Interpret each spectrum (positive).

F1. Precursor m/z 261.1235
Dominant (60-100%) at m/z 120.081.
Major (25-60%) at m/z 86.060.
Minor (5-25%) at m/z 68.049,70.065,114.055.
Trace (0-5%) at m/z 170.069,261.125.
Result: C14H17N2O3+; most likely C14H16N2O3 as [M+H]+. No structure assigned. Estimated probability 0.92. Elutes at 8.0 min.
Assigned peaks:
  68.049 C4H6N+ (loss of C10H11NO3)
  70.065 C4H8N+ (loss of C10H9NO3)
  86.060 C4H8NO+ (loss of C10H9NO2)
  114.055 C5H8NO2+ (loss of C9H9NO)
  120.081 C8H10N+ (loss of C6H7NO3)
  261.125 precursor
Structure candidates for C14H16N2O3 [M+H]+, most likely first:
  cyclo(Phe-4-Hyp), O=C1C(Cc2ccccc2)N=C(O)C2CC(O)CN12 0.30
  cyclo(tyrosyl-prolyl), O=C1NC(Cc2ccc(O)cc2)C(=O)N2CCCC12 0.27
  cyclo(-L-Phe-D-6-Hyp), O=C1C(Cc2ccccc2)N=C(O)C2(O)CCCN12 0.09
  O=C1NC(Cc2ccccc2)C(=O)N2CCC(O)C12 0.03
  something else 0.31

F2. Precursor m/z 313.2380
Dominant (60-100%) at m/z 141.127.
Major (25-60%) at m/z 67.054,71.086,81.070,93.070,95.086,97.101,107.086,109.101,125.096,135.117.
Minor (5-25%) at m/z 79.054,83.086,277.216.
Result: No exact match. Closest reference: FA 18:2;O ([M+H]+ 297.2424), shifted by +15.9949 (+O). That gives C18H32O4 ([M+H]+). Suggests an extra oxygen (hydroxylated or oxidized form). The scaffold is a hypothesis. Elutes at 8.0 min.
Assigned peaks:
  67.054 C5H7+
  71.086 C5H11+
  79.054 C6H7+
  81.070 C6H9+
  83.086 C6H11+
  93.070 C7H9+
  95.086 C7H11+
  97.101 C7H13+
  107.086 C8H11+
  109.101 C8H13+
  125.096 C8H13O+ (loss of C10H20O3)
  135.117 C10H15+ (loss of C8H18O4)
  277.216 C18H29O2+ (loss of 2 H2O)

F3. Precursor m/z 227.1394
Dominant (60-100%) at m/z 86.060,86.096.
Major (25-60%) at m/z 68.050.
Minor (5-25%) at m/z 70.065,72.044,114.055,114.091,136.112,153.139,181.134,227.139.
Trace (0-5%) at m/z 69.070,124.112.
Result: Level 3: C11H18N2O3 | [M+H]+ | cyclo(L-Leu-L-4-Hyp) or isomer | CC(C)CC1NC(=O)C2CC(O)CN2C1=O. Elutes at 8.1 min.
Assigned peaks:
  68.050 C4H6N+ (loss of C7H13NO3)
  69.070 C5H9+ (loss of C6H10N2O3)
  70.065 C4H8N+ (loss of C7H11NO3)
  72.044 C3H6NO+ (loss of C8H13NO2)
  86.060 C4H8NO+ (loss of C7H11NO2)
  86.096 C5H12N+ (loss of C6H7NO3)
  114.055 C5H8NO2+ (loss of C6H11NO)
  114.091 C6H12NO+ (loss of C5H7NO2)
  124.112 C8H14N+ (loss of C3H5NO3)
  136.112 C9H14N+ (loss of C2H5NO3)
  153.139 C9H17N2+ (loss of C2H2O3)
  181.134 C10H17N2O+ (loss of CH2O2)
  227.139 precursor

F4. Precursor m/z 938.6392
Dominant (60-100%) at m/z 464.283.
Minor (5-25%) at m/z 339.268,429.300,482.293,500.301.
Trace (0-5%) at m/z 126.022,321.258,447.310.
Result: No annotation. Elutes at 8.1 min.

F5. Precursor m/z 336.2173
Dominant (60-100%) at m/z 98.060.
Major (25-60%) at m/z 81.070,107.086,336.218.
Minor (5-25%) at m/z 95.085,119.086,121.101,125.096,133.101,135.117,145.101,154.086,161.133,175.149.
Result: Composition C19H30NO4+; not identified further. Estimated probability 0.98. Elutes at 8.1 min.
Assigned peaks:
  81.070 C6H9+
  95.085 C7H11+
  98.060 C5H8NO+
  107.086 C8H11+
  119.086 C9H11+
  121.101 C9H13+
  125.096 C8H13O+
  133.101 C10H13+
  135.117 C10H15+
  145.101 C11H13+ (loss of C8H17NO4)
  154.086 C8H12NO2+ (loss of C11H18O2)
  161.133 C12H17+ (loss of C7H13NO4)
  175.149 C13H19+ (loss of C6H11NO4)
  336.218 precursor

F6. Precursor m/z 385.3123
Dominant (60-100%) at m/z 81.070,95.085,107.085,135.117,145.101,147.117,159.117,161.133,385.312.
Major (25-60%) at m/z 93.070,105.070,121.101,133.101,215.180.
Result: Composition C26H41O2+; not identified further. Estimated probability 1.00. Elutes at 8.1 min.
Assigned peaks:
  81.070 C6H9+
  93.070 C7H9+
  95.085 C7H11+
  105.070 C8H9+
  107.085 C8H11+
  121.101 C9H13+
  133.101 C10H13+
  135.117 C10H15+
  145.101 C11H13+
  147.117 C11H15+
  159.117 C12H15+
  161.133 C12H17+
  215.180 C16H23+ (loss of C10H18O2)
  385.312 precursor

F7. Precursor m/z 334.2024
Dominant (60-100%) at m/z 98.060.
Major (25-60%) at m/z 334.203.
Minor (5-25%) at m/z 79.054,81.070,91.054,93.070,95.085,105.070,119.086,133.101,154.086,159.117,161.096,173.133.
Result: Composition C19H28NO4+; not identified further. Estimated probability 1.00. Elutes at 8.1 min.
Assigned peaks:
  79.054 C6H7+
  81.070 C6H9+
  91.054 C7H7+
  93.070 C7H9+
  95.085 C7H11+
  98.060 C5H8NO+
  105.070 C8H9+
  119.086 C9H11+
  133.101 C10H13+
  154.086 C8H12NO2+ (loss of C11H16O2)
  159.117 C12H15+ (loss of C7H13NO4)
  161.096 C11H13O+ (loss of C8H15NO3)
  173.133 C13H17+ (loss of C6H11NO4)
  334.203 precursor

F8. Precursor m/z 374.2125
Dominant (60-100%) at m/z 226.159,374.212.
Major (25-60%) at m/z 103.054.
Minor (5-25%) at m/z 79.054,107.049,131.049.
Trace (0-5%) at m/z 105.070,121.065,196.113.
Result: Composition C25H28NO2+; not identified further. Estimated probability 0.99. Elutes at 8.1 min.
Assigned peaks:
  79.054 C6H7+
  103.054 C8H7+
  107.049 C7H7O+
  121.065 C8H9O+
  131.049 C9H7O+
  226.159 C16H20N+ (loss of C9H8O2)
  374.212 precursor

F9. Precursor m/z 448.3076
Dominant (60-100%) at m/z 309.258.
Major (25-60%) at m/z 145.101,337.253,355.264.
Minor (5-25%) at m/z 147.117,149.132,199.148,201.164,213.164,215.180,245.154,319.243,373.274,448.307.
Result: Composition C26H42NO5+; not identified further. Estimated probability 1.00. Elutes at 8.1 min.
Assigned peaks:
  145.101 C11H13+
  147.117 C11H15+
  149.132 C11H17+
  199.148 C15H19+
  201.164 C15H21+
  213.164 C16H21+
  215.180 C16H23+
  245.154 C16H21O2+
  309.258 C23H33+ (loss of C3H9NO5)
  319.243 C24H31+ (loss of C2H11NO5)
  337.253 C24H33O+ (loss of C2H9NO4)
  355.264 C24H35O2+ (loss of C2H7NO3)
  373.274 C24H37O3+ (loss of C2H5NO2)
  448.307 precursor

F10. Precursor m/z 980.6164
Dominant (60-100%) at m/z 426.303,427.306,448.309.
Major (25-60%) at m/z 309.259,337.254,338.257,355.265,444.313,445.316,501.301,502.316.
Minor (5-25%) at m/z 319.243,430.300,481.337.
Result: No confident match or formula. Elutes at 8.1 min.

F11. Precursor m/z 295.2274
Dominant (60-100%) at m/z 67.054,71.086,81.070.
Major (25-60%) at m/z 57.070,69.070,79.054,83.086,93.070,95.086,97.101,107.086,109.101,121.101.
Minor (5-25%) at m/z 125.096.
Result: Composition C18H31O3+; not identified further. Estimated probability 1.00. Elutes at 8.1 min.
Assigned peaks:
  57.070 C4H9+
  67.054 C5H7+
  69.070 C5H9+
  71.086 C5H11+
  79.054 C6H7+
  81.070 C6H9+
  83.086 C6H11+
  93.070 C7H9+
  95.086 C7H11+
  97.101 C7H13+ (loss of C11H18O3)
  107.086 C8H11+ (loss of C10H20O3)
  109.101 C8H13+ (loss of C10H18O3)
  121.101 C9H13+ (loss of C9H18O3)
  125.096 C8H13O+ (loss of C10H18O2)

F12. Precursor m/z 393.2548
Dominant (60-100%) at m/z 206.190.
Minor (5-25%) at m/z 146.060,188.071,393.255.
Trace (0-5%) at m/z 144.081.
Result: Composition C25H33N2O2+; not identified further. Estimated probability 0.99. Elutes at 8.1 min.
Assigned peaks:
  144.081 C10H10N+
  146.060 C9H8NO+
  188.071 C11H10NO2+
  206.190 C14H24N+ (loss of C11H9NO2)
  393.255 precursor

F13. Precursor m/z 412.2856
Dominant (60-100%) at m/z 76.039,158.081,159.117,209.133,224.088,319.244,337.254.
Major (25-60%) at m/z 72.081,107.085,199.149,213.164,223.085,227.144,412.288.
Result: Level 3: related to the [M+H-2H2O]+ ion of glycodeoxycholic acid, CC(CCC(=O)NCC(=O)O)C1CCC2C3CCC4CC(O)CCC4(C)C3CC(O)C12C, with -H2 (-2.0157 Da). That gives C26H38NO3+. Treat the relationship as a lead only. Elutes at 8.1 min.
Assigned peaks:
  76.039 C2H6NO2+
  107.085 C8H11+
  158.081 C7H12NO3+
  159.117 C12H15+
  199.149 C15H19+
  209.133 C16H17+
  213.164 C16H21+ (loss of C10H17NO3)
  227.144 C16H19O+ (loss of C10H19NO2)
  412.288 precursor

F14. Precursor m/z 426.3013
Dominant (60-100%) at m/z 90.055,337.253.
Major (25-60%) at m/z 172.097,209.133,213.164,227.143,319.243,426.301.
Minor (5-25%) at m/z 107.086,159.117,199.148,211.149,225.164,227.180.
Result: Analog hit: Ala-DCA | CC(NC(=O)CCC(C)C1CCC2C3CCC4CC(O)CCC4(C)C3CC(O)C12C)C(=O)O | [M+H-2H2O]+ | delta -2.0157 | -H2. Ion formula C27H40NO3+. The link is tentative. Co-elutes with F10, which gives this ion as a fragment: possibly formed in the source. Elutes at 8.1 min.
Assigned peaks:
  90.055 C3H8NO2+
  107.086 C8H11+
  159.117 C12H15+
  172.097 C8H14NO3+
  199.148 C15H19+
  209.133 C16H17+
  211.149 C16H19+
  213.164 C16H21+
  225.164 C17H21+
  227.143 C16H19O+ (loss of C11H21NO2)
  227.180 C17H23+ (loss of C10H17NO3)
  319.243 C24H31+ (loss of C3H9NO3)
  337.253 C24H33O+ (loss of C3H7NO2)
  426.301 precursor

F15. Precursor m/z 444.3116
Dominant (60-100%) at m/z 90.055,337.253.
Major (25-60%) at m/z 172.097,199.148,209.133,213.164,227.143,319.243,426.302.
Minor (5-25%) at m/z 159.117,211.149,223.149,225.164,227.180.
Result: Composition C27H42NO4+; not identified further. Estimated probability 1.00. Elutes at 8.1 min.
Assigned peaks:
  90.055 C3H8NO2+
  159.117 C12H15+
  172.097 C8H14NO3+
  199.148 C15H19+
  209.133 C16H17+
  211.149 C16H19+
  213.164 C16H21+
  223.149 C17H19+
  225.164 C17H21+
  227.143 C16H19O+
  227.180 C17H23+
  319.243 C24H31+ (loss of C3H11NO4)
  337.253 C24H33O+ (loss of C3H9NO3)
  426.302 C27H40NO3+ (loss of H2O)

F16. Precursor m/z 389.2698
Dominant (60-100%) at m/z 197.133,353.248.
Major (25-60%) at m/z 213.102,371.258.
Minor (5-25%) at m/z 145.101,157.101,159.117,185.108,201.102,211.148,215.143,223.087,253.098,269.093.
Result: Composition C24H37O4+; not identified further. Estimated probability 0.99. Elutes at 8.2 min.
Assigned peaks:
  145.101 C11H13+
  157.101 C12H13+
  159.117 C12H15+
  197.133 C15H17+ (loss of C9H20O4)
  211.148 C16H19+ (loss of C8H18O4)
  215.143 C15H19O+ (loss of C9H18O3)
  353.248 C24H33O2+ (loss of 2 H2O)
  371.258 C24H35O3+ (loss of H2O)

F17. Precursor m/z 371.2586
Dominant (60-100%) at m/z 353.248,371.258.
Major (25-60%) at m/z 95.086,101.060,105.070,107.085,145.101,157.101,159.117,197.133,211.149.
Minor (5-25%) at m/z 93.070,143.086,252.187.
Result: Composition C24H35O3+; not identified further. Estimated probability 1.00. Elutes at 8.2 min.
Assigned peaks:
  93.070 C7H9+
  95.086 C7H11+
  101.060 C5H9O2+
  105.070 C8H9+
  107.085 C8H11+
  143.086 C11H11+
  145.101 C11H13+
  157.101 C12H13+
  159.117 C12H15+
  197.133 C15H17+ (loss of C9H18O3)
  211.149 C16H19+ (loss of C8H16O3)
  252.187 C19H24+•
  353.248 C24H33O2+ (loss of H2O)
  371.258 precursor

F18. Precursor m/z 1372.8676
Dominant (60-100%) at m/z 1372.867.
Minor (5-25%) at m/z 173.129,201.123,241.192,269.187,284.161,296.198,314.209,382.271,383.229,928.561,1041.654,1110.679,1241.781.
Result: No annotation. Elutes at 8.2 min.

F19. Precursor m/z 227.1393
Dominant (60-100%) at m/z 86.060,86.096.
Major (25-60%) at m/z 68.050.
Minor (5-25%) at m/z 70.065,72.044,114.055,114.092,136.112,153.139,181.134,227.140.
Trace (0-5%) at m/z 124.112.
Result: Tentative: cyclo(L-Leu-L-4-Hyp) (C11H18N2O3, [M+H]+), C1C(O)CN2C(=O)C(CC(C)C)NC(=O)C12, or a close isomer. Elutes at 8.2 min.
Assigned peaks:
  68.050 C4H6N+ (loss of C7H13NO3)
  70.065 C4H8N+ (loss of C7H11NO3)
  72.044 C3H6NO+ (loss of C8H13NO2)
  86.060 C4H8NO+ (loss of C7H11NO2)
  86.096 C5H12N+ (loss of C6H7NO3)
  114.055 C5H8NO2+ (loss of C6H11NO)
  114.092 C6H12NO+ (loss of C5H7NO2)
  124.112 C8H14N+ (loss of C3H5NO3)
  136.112 C9H14N+ (loss of C2H5NO3)
  153.139 C9H17N2+ (loss of C2H2O3)
  181.134 C10H17N2O+ (loss of CH2O2)
  227.140 precursor

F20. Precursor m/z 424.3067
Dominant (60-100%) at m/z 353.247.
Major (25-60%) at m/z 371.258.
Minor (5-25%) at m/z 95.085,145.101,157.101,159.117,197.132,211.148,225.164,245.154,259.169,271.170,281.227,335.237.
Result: Composition C24H42NO5+; not identified further. Class: Steroids and steroid derivatives. Estimated probability 1.00. Elutes at 8.2 min.
Assigned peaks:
  95.085 C7H11+
  145.101 C11H13+
  157.101 C12H13+
  159.117 C12H15+
  197.132 C15H17+
  211.148 C16H19+
  225.164 C17H21+ (loss of C7H21NO5)
  281.227 C21H29+ (loss of C3H13NO5)
  335.237 C24H31O+ (loss of H11NO4)
  353.247 C24H33O2+ (loss of H9NO3)
  371.258 C24H35O3+ (loss of 2 H2O + NH3)

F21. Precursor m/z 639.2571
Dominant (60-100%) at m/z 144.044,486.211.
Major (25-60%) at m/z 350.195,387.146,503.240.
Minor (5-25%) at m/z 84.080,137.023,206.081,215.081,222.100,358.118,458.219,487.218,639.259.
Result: Unassigned. Elutes at 8.2 min.

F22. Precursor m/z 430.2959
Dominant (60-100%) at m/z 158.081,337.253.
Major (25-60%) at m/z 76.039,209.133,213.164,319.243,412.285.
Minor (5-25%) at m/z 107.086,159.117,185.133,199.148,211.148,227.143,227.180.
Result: Composition C26H40NO4+; not identified further. Estimated probability 1.00. Elutes at 8.2 min.
Assigned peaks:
  76.039 C2H6NO2+
  107.086 C8H11+
  158.081 C7H12NO3+
  159.117 C12H15+
  185.133 C14H17+
  199.148 C15H19+
  209.133 C16H17+
  211.148 C16H19+
  213.164 C16H21+
  227.143 C16H19O+
  227.180 C17H23+
  319.243 C24H31+ (loss of C2H9NO4)
  337.253 C24H33O+ (loss of C2H7NO3)
  412.285 C26H38NO3+ (loss of H2O)

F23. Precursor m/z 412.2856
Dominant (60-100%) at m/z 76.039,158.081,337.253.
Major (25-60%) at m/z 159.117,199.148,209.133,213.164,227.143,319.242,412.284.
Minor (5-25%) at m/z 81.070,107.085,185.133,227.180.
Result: Composition C26H38NO3+; not identified further. May be an in-source fragment. Estimated probability 0.99. Elutes at 8.2 min.
Assigned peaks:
  76.039 C2H6NO2+
  81.070 C6H9+
  107.085 C8H11+
  158.081 C7H12NO3+
  159.117 C12H15+
  185.133 C14H17+
  199.148 C15H19+
  209.133 C16H17+
  213.164 C16H21+ (loss of C10H17NO3)
  227.143 C16H19O+ (loss of C10H19NO2)
  227.180 C17H23+ (loss of C9H15NO3)
  319.242 C24H31+ (loss of C2H7NO3)
  337.253 C24H33O+ (loss of C2H5NO2)
  412.284 precursor

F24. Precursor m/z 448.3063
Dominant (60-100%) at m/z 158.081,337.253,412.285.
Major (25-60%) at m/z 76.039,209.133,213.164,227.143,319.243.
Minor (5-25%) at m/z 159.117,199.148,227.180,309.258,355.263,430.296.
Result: Composition C26H42NO5+; not identified further. Estimated probability 1.00. Elutes at 8.2 min.
Assigned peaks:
  76.039 C2H6NO2+
  158.081 C7H12NO3+
  159.117 C12H15+
  199.148 C15H19+
  209.133 C16H17+
  213.164 C16H21+
  227.143 C16H19O+
  227.180 C17H23+
  309.258 C23H33+ (loss of C3H9NO5)
  319.243 C24H31+ (loss of C2H11NO5)
  337.253 C24H33O+ (loss of C2H9NO4)
  355.263 C24H35O2+ (loss of C2H7NO3)
  412.285 C26H38NO3+ (loss of 2 H2O)
  430.296 C26H40NO4+ (loss of H2O)

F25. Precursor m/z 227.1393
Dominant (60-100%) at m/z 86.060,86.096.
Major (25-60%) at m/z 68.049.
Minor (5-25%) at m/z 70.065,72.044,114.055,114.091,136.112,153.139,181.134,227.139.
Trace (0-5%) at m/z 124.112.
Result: Tentative: cyclo(L-Leu-L-4-Hyp) (C11H18N2O3, [M+H]+), CC(C)CC1NC(=O)C2CC(O)CN2C1=O, or a close isomer. Elutes at 8.3 min.
Assigned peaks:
  68.049 C4H6N+ (loss of C7H13NO3)
  70.065 C4H8N+ (loss of C7H11NO3)
  72.044 C3H6NO+ (loss of C8H13NO2)
  86.060 C4H8NO+ (loss of C7H11NO2)
  86.096 C5H12N+ (loss of C6H7NO3)
  114.055 C5H8NO2+ (loss of C6H11NO)
  114.091 C6H12NO+ (loss of C5H7NO2)
  124.112 C8H14N+ (loss of C3H5NO3)
  136.112 C9H14N+ (loss of C2H5NO3)
  153.139 C9H17N2+ (loss of C2H2O3)
  181.134 C10H17N2O+ (loss of CH2O2)
  227.139 precursor

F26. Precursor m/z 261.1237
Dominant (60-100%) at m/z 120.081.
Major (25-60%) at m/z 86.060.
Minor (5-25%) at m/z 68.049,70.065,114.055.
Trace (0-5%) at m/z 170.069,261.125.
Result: [M+H]+ of C14H16N2O3. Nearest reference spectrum cyclo(Phe-4-Hyp), O=C1NC(Cc2ccccc2)C(=O)N2CC(O)CC12; the fit is partial, so an isomer is as likely. Elutes at 8.3 min.
Assigned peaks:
  68.049 C4H6N+ (loss of C10H11NO3)
  70.065 C4H8N+ (loss of C10H9NO3)
  86.060 C4H8NO+ (loss of C10H9NO2)
  114.055 C5H8NO2+ (loss of C9H9NO)
  120.081 C8H10N+ (loss of C6H7NO3)
  261.125 precursor

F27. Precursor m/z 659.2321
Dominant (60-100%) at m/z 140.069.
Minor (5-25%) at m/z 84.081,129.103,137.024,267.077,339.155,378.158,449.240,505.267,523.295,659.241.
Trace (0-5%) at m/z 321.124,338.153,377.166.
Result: No confident match or formula. Elutes at 8.4 min.

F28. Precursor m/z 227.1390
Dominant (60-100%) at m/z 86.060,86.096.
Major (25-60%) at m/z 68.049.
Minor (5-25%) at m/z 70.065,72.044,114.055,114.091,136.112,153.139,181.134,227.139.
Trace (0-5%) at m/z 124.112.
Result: Level 3: C11H18N2O3 | [M+H]+ | cyclo(L-Leu-L-4-Hyp) or isomer | CC(C)CC1NC(=O)C2CC(O)CN2C1=O. Elutes at 8.4 min.
Assigned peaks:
  68.049 C4H6N+ (loss of C7H13NO3)
  70.065 C4H8N+ (loss of C7H11NO3)
  72.044 C3H6NO+ (loss of C8H13NO2)
  86.060 C4H8NO+ (loss of C7H11NO2)
  86.096 C5H12N+ (loss of C6H7NO3)
  114.055 C5H8NO2+ (loss of C6H11NO)
  114.091 C6H12NO+ (loss of C5H7NO2)
  124.112 C8H14N+ (loss of C3H5NO3)
  136.112 C9H14N+ (loss of C2H5NO3)
  153.139 C9H17N2+ (loss of C2H2O3)
  181.134 C10H17N2O+ (loss of CH2O2)
  227.139 precursor

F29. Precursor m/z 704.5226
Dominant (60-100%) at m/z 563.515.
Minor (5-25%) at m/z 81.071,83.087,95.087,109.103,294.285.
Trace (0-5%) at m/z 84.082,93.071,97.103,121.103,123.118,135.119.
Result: Composition C38H75NO8P+; not identified further. Estimated probability 0.91. Elutes at 8.4 min.
Assigned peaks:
  563.515 C33H72O4P+ (loss of C5H3NO4)

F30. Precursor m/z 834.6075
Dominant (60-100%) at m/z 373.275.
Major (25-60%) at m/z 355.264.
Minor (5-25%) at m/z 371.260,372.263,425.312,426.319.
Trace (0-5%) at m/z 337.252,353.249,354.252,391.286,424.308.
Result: Composition C48H84NO10+; not identified further. Estimated probability 0.95. Elutes at 8.4 min.
Assigned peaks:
  355.264 C24H35O2+
  371.260 C27H33N+•
  373.275 C24H37O3+
  425.312 C21H45O8+

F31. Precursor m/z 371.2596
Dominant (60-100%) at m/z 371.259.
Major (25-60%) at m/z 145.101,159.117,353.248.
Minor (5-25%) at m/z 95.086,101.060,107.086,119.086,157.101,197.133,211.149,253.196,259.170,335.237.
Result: Composition C24H35O3+; not identified further. Class: Steroids and steroid derivatives. May be an in-source fragment. Estimated probability 1.00. Elutes at 8.4 min.
Assigned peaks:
  95.086 C7H11+
  101.060 C5H9O2+
  107.086 C8H11+
  119.086 C9H11+
  145.101 C11H13+
  157.101 C12H13+
  159.117 C12H15+
  197.133 C15H17+ (loss of C9H18O3)
  211.149 C16H19+ (loss of C8H16O3)
  253.196 C19H25+ (loss of C5H10O3)
  259.170 C17H23O2+ (loss of C7H12O)
  335.237 C24H31O+ (loss of 2 H2O)
  353.248 C24H33O2+ (loss of H2O)
  371.259 precursor

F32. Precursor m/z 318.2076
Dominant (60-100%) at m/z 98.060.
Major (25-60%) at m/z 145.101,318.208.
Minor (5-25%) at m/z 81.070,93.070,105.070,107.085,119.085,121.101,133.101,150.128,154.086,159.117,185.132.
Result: Composition C19H28NO3+; not identified further. Estimated probability 0.99. Elutes at 8.4 min.
Assigned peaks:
  81.070 C6H9+
  93.070 C7H9+
  98.060 C5H8NO+
  105.070 C8H9+
  107.085 C8H11+
  119.085 C9H11+ (loss of C10H17NO3)
  121.101 C9H13+ (loss of C10H15NO3)
  133.101 C10H13+ (loss of C9H15NO3)
  145.101 C11H13+ (loss of C8H15NO3)
  150.128 C10H16N+ (loss of C9H12O3)
  154.086 C8H12NO2+ (loss of C11H16O)
  159.117 C12H15+ (loss of C7H13NO3)
  185.132 C14H17+ (loss of C5H11NO3)
  318.208 precursor

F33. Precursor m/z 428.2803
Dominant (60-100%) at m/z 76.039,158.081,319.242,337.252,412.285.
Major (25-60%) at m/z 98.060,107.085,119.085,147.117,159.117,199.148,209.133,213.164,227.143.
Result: Tentative composition C26H38NO4+. Estimated probability 0.76. Elutes at 8.4 min.
Assigned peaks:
  76.039 C2H6NO2+
  98.060 C5H8NO+
  107.085 C8H11+
  119.085 C9H11+
  147.117 C11H15+
  158.081 C7H12NO3+
  159.117 C12H15+
  199.148 C15H19+
  209.133 C16H17+
  213.164 C16H21+
  227.143 C16H19O+
  319.242 C24H31+ (loss of C2H7NO4)
  337.252 C24H33O+ (loss of C2H5NO3)

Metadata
Species: Burkholderia
Instrument: Orbitrap ID-X
Method: Orbitrap ID-X LC-MS/MS
Extract: butanol
Medium: 2S4G
Data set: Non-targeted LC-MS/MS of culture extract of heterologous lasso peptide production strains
